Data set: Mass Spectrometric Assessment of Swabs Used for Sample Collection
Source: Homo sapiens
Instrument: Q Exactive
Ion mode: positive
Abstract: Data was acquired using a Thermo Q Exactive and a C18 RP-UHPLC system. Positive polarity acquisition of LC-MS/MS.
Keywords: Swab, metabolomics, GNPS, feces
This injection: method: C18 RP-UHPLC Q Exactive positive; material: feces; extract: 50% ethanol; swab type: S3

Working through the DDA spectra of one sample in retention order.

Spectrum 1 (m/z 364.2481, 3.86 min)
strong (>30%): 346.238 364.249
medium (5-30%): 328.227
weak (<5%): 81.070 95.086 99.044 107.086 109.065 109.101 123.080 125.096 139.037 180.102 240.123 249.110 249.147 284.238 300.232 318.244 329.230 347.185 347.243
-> C21H34NO4+; most likely C21H33NO4 as [M+H]+. No structure assigned.
Ranked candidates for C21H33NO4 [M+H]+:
0.06 Cardiopetalidine, CCN1CC2(C)CCC(O)C34C5CC6CCC(O)(C5C6O)C(O)(CC23)C14
0.05 O=C(O)C1CCCC2CC3C(C=CC(O)C4CCCCC4)C(O)CC3N21
0.04 O=C(O)C1(C2CCCCC2)CCCC2CC3C(C=CCO)C(O)CC3N21
0.85 not listed

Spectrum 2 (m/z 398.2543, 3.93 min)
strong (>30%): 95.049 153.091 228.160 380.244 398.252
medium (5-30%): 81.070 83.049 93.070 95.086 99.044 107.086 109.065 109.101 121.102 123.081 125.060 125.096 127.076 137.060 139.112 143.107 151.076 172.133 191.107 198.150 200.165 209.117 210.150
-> Ion C21H36NO6+; neutral C21H35NO6, RDBE 5; structure open.

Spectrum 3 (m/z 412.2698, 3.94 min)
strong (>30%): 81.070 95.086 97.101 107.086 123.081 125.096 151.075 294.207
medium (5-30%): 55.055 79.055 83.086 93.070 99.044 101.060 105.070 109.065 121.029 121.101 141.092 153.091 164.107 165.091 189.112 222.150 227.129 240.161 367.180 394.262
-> Ion C22H38NO6+; neutral C22H37NO6, RDBE 5; structure open.
